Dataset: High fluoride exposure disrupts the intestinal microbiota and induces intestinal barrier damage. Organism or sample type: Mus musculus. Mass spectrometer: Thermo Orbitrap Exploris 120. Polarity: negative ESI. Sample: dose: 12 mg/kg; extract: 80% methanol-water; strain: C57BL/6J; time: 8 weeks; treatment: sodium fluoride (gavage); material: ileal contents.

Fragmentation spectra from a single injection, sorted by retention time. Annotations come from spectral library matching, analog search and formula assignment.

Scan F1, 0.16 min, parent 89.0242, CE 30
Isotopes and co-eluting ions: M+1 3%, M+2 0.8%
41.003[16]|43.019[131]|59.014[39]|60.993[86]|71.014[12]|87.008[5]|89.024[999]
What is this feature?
The ion is C3H5O3-. Possibly formed in the source.
Peaks: m/z 41.003 C2HO- (CH4O2 lost); m/z 43.019 C2H3O- (CH2O2 lost); m/z 59.014 C2H3O2- (CH2O lost); m/z 60.993 CHO3- (C2H4 lost); m/z 71.014 C3H3O2- (H2O lost); m/z 89.024 C3H5O3- (precursor)

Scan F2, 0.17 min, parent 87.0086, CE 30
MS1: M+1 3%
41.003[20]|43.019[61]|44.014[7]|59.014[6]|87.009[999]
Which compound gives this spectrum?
The ion is C3H3O3-.
Peaks: m/z 41.003 C2HO- (CH2O2 lost); m/z 43.019 C2H3O- (CO2 lost); m/z 59.014 C2H3O2- (CO lost); m/z 87.009 C3H3O3- (precursor)

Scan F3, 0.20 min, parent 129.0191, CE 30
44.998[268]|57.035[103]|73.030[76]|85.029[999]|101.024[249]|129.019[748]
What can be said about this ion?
The ion is C5H5O4-. Possibly formed in the source.
Peaks: m/z 44.998 CHO2- (C4H4O2 lost); m/z 57.035 C3H5O- (C2O3 lost); m/z 73.030 C3H5O2- (C2O2 lost); m/z 85.029 C4H5O2- (CO2 lost); m/z 101.024 C4H5O3- (CO lost); m/z 129.019 C5H5O4- (precursor)

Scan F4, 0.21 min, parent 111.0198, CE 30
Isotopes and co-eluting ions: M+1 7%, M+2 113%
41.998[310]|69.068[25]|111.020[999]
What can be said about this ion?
The ion is C4H3N2O2-.
Possible structures for C4H4N2O2 [M-H]- (probability): 16% Uracil, O=c1cc[nH]c(=O)[nH]1; 84% not listed
Peaks: m/z 41.998 CNO- (C3H3NO lost); m/z 111.020 C4H3N2O2- (precursor)

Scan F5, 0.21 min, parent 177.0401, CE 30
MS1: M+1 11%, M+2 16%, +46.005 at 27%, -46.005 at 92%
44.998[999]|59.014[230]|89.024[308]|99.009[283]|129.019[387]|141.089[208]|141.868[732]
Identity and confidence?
The ion is C6H9O6-.
Peaks: m/z 44.998 CHO2-; m/z 59.014 C2H3O2-; m/z 89.024 C3H5O3- (C3H4O3 lost); m/z 99.009 C4H3O3- (C2H6O3 lost); m/z 129.019 C5H5O4- (CH4O2 lost)

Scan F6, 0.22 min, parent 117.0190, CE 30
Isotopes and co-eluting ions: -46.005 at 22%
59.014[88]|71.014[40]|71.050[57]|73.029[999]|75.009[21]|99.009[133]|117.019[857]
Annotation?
The ion is C4H5O4-.
Peaks: m/z 59.014 C2H3O2- (C2H2O2 lost); m/z 71.014 C3H3O2- (CH2O2 lost); m/z 73.029 C3H5O2- (CO2 lost); m/z 99.009 C4H3O3- (H2O lost); m/z 117.019 C4H5O4- (precursor)

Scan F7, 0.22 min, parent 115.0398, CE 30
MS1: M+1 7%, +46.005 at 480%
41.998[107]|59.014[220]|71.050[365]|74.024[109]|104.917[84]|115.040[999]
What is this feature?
C5H7O3-; most likely C5H8O3 as [M-H]-. No structure assigned.
Possible structures for C5H8O3 [M-H]- (probability): 30% 5-oxopentanoate, O=CCCCC(=O)O; 12% 4-hydroxypent-2-enoic acid, CC(O)C=CC(=O)O; 7% 3-hydroxypent-2-enoic acid, CCC(O)=CC(=O)O; 3% alpha-Ketoisovaleric acid, CC(C)C(=O)C(=O)O; 48% not listed
Peaks: m/z 59.014 C2H3O2- (C3H4O lost); m/z 71.050 C4H7O- (CO2 lost); m/z 115.040 C5H7O3- (precursor)

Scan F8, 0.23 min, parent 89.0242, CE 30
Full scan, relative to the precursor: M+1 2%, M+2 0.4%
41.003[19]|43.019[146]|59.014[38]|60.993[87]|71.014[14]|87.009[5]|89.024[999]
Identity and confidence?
The ion is C3H5O3-. Possibly formed in the source.
Peaks: m/z 41.003 C2HO- (CH4O2 lost); m/z 43.019 C2H3O- (CH2O2 lost); m/z 59.014 C2H3O2- (CH2O lost); m/z 60.993 CHO3- (C2H4 lost); m/z 71.014 C3H3O2- (H2O lost); m/z 89.024 C3H5O3- (precursor)

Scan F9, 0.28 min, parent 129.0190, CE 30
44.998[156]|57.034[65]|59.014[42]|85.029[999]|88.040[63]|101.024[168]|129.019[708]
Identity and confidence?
The ion is C5H5O4-. Possibly formed in the source.
Peaks: m/z 44.998 CHO2- (C4H4O2 lost); m/z 57.034 C3H5O- (C2O3 lost); m/z 59.014 C2H3O2- (C3H2O2 lost); m/z 85.029 C4H5O2- (CO2 lost); m/z 101.024 C4H5O3- (CO lost); m/z 129.019 C5H5O4- (precursor)

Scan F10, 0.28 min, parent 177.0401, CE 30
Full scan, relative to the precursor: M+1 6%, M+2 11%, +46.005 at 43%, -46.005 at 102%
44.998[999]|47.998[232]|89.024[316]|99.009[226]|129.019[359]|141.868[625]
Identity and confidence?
The ion is C6H9O6-.
Peaks: m/z 44.998 CHO2-; m/z 89.024 C3H5O3- (C3H4O3 lost); m/z 99.009 C4H3O3- (C2H6O3 lost); m/z 129.019 C5H5O4- (CH4O2 lost)

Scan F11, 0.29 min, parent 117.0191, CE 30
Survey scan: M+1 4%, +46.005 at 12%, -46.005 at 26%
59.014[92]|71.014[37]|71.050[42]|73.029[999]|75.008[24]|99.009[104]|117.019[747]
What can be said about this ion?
The ion is C4H5O4-.
Peaks: m/z 59.014 C2H3O2- (C2H2O2 lost); m/z 73.029 C3H5O2- (CO2 lost); m/z 99.009 C4H3O3- (H2O lost); m/z 117.019 C4H5O4- (precursor)

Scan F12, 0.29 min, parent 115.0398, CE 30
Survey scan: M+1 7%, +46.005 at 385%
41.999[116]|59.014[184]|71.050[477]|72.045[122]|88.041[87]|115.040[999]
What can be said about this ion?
C5H7O3-; most likely C5H8O3 as [M-H]-. No structure assigned.
Possible structures for C5H8O3 [M-H]- (probability): 15% 5-oxopentanoate, O=CCCCC(=O)O; 3% 4-hydroxypent-2-enoic acid, CC(O)C=CC(=O)O; 82% not listed
Peaks: m/z 59.014 C2H3O2- (C3H4O lost); m/z 71.050 C4H7O- (CO2 lost); m/z 115.040 C5H7O3- (precursor)

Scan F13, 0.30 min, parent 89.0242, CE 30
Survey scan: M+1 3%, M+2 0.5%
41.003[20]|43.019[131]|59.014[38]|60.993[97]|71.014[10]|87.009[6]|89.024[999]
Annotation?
The ion is C3H5O3-. Possibly formed in the source.
Peaks: m/z 41.003 C2HO- (CH4O2 lost); m/z 43.019 C2H3O- (CH2O2 lost); m/z 59.014 C2H3O2- (CH2O lost); m/z 60.993 CHO3- (C2H4 lost); m/z 71.014 C3H3O2- (H2O lost); m/z 89.024 C3H5O3- (precursor)

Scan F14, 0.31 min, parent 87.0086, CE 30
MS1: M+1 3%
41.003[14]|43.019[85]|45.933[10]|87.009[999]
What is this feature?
The ion is C3H3O3-.
Peaks: m/z 41.003 C2HO- (CH2O2 lost); m/z 43.019 C2H3O- (CO2 lost); m/z 87.009 C3H3O3- (precursor)

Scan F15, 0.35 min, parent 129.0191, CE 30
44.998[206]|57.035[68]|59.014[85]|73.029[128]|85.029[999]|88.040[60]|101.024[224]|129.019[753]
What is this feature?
The ion is C5H5O4-. Possibly formed in the source.
Peaks: m/z 44.998 CHO2- (C4H4O2 lost); m/z 57.035 C3H5O- (C2O3 lost); m/z 59.014 C2H3O2- (C3H2O2 lost); m/z 73.029 C3H5O2- (C2O2 lost); m/z 85.029 C4H5O2- (CO2 lost); m/z 101.024 C4H5O3- (CO lost); m/z 129.019 C5H5O4- (precursor)

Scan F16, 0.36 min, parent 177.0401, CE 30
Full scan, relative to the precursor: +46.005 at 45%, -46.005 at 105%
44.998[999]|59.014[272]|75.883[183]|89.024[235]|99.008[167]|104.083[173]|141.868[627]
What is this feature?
The ion is C6H9O6-.
Peaks: m/z 44.998 CHO2-; m/z 59.014 C2H3O2-; m/z 89.024 C3H5O3- (C3H4O3 lost); m/z 99.008 C4H3O3- (C2H6O3 lost)

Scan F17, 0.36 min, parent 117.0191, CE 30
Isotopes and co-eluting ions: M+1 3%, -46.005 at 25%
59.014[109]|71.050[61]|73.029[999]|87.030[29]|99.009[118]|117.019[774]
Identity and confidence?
The ion is C4H5O4-.
Peaks: m/z 59.014 C2H3O2- (C2H2O2 lost); m/z 73.029 C3H5O2- (CO2 lost); m/z 99.009 C4H3O3- (H2O lost); m/z 117.019 C4H5O4- (precursor)

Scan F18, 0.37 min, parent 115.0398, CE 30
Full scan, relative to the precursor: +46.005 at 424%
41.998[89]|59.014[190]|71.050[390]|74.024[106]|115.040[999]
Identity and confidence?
C5H7O3-; most likely C5H8O3 as [M-H]-. No structure assigned.
Possible structures for C5H8O3 [M-H]- (probability): 14% 5-oxopentanoate, O=CCCCC(=O)O; 9% 3-hydroxypent-3-enoic acid, CC=C(O)CC(=O)O; 3% 4-hydroxypent-2-enoic acid, CC(O)C=CC(=O)O; 74% not listed
Peaks: m/z 59.014 C2H3O2- (C3H4O lost); m/z 71.050 C4H7O- (CO2 lost); m/z 115.040 C5H7O3- (precursor)

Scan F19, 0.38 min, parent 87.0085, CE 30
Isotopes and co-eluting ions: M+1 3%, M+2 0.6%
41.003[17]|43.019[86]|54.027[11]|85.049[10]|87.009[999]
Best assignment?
The ion is C3H3O3-.
Peaks: m/z 41.003 C2HO- (CH2O2 lost); m/z 43.019 C2H3O- (CO2 lost); m/z 87.009 C3H3O3- (precursor)

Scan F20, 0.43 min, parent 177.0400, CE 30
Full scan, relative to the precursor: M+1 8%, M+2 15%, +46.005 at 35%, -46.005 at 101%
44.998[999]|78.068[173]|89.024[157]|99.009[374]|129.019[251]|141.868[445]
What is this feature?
The ion is C6H9O6-.
Peaks: m/z 44.998 CHO2-; m/z 89.024 C3H5O3- (C3H4O3 lost); m/z 99.009 C4H3O3- (C2H6O3 lost); m/z 129.019 C5H5O4- (CH4O2 lost)

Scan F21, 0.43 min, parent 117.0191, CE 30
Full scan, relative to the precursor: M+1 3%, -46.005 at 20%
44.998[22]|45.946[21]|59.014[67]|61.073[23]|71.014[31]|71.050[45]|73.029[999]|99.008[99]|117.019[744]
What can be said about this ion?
The ion is C4H5O4-.
Peaks: m/z 59.014 C2H3O2- (C2H2O2 lost); m/z 73.029 C3H5O2- (CO2 lost); m/z 99.008 C4H3O3- (H2O lost); m/z 117.019 C4H5O4- (precursor)

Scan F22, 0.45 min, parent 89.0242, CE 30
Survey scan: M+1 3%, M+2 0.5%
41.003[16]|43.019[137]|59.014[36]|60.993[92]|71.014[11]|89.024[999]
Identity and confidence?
The ion is C3H5O3-. Possibly formed in the source.
Peaks: m/z 41.003 C2HO- (CH4O2 lost); m/z 43.019 C2H3O- (CH2O2 lost); m/z 59.014 C2H3O2- (CH2O lost); m/z 60.993 CHO3- (C2H4 lost); m/z 71.014 C3H3O2- (H2O lost); m/z 89.024 C3H5O3- (precursor)

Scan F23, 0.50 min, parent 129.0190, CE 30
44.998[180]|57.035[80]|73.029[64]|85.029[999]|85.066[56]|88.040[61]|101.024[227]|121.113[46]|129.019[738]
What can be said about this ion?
C5H5O4-; most likely C5H6O4 as [M-H]-. No structure assigned.
Possible structures for C5H6O4 [M-H]- (probability): 20% Citraconic acid, CC(=CC(=O)O)C(=O)O; 7% 2-methyl-3,4-dioxobutanoic acid, CC(C(=O)O)C(=O)C=O; 4% O=C1CCC(C(=O)O)O1; 4% 2,5-dioxopentanoic acid, O=CCCC(=O)C(=O)O; 65% not listed
Peaks: m/z 44.998 CHO2- (C4H4O2 lost); m/z 57.035 C3H5O- (C2O3 lost); m/z 73.029 C3H5O2- (C2O2 lost); m/z 85.029 C4H5O2- (CO2 lost); m/z 101.024 C4H5O3- (CO lost); m/z 129.019 C5H5O4- (precursor)

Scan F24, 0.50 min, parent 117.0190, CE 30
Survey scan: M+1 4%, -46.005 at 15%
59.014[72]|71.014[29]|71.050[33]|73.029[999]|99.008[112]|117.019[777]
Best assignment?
The ion is C4H5O4-.
Peaks: m/z 59.014 C2H3O2- (C2H2O2 lost); m/z 73.029 C3H5O2- (CO2 lost); m/z 99.008 C4H3O3- (H2O lost); m/z 117.019 C4H5O4- (precursor)

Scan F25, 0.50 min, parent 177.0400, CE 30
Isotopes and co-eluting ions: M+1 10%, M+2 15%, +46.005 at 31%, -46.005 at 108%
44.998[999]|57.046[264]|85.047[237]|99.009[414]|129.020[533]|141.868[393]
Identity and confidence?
The ion is C6H9O6-.
Peaks: m/z 44.998 CHO2-; m/z 99.009 C4H3O3- (C2H6O3 lost); m/z 129.020 C5H5O4- (CH4O2 lost)

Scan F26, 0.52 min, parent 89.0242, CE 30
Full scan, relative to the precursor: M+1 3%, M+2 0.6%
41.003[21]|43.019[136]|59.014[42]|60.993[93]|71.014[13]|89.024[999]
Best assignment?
The ion is C3H5O3-. Possibly formed in the source.
Peaks: m/z 41.003 C2HO- (CH4O2 lost); m/z 43.019 C2H3O- (CH2O2 lost); m/z 59.014 C2H3O2- (CH2O lost); m/z 60.993 CHO3- (C2H4 lost); m/z 71.014 C3H3O2- (H2O lost); m/z 89.024 C3H5O3- (precursor)

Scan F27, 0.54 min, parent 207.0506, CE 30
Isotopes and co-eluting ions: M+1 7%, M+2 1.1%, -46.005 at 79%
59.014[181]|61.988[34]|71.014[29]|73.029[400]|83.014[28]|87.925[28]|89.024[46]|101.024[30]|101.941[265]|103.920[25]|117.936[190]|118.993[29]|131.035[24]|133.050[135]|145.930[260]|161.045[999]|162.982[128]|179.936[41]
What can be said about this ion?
The ion is C7H11O7-.
Peaks: m/z 59.014 C2H3O2-; m/z 73.029 C3H5O2-; m/z 89.024 C3H5O3-; m/z 133.050 C5H9O4- (C2H2O3 lost); m/z 161.045 C6H9O5- (CH2O2 lost)

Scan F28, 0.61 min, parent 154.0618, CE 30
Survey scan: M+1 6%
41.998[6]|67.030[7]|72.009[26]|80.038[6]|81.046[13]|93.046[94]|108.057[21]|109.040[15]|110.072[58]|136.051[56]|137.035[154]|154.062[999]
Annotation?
[M-H]-, C6H9N3O2, C(=O)(O)C(N)Cc1c[nH]cn1, histidine [level 2].
Peaks: m/z 41.998 CNO-; m/z 67.030 C3H3N2- (C3H5NO2 lost); m/z 72.009 C2H2NO2- (C4H6N2 lost); m/z 81.046 C4H5N2- (piece *Cc1c[nH]cn1); m/z 93.046 C5H5N2- (CH3NO2 lost); m/z 108.057 C5H6N3- (CH2O2 lost); m/z 109.040 C5H5N2O- (CH3NO lost); m/z 110.072 C5H8N3- (CO2 lost); m/z 136.051 C6H6N3O- (H2O lost); m/z 137.035 C6H5N2O2- (NH3 lost); m/z 154.062 C6H8N3O2- (precursor)

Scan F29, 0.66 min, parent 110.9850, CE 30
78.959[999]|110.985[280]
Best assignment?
CH4O4P-; most likely CH5O4P as [M-H]-. No structure assigned.
Possible structures for CH5O4P [M-H]- (probability): 49% Methyl dihydrogen phosphate, COP(=O)(O)O; 17% (Hydroxymethyl)phosphonic acid, O=P(O)(O)CO; 34% not listed
Peaks: m/z 78.959 O3P- (CH4O lost); m/z 110.985 CH4O4P- (precursor)
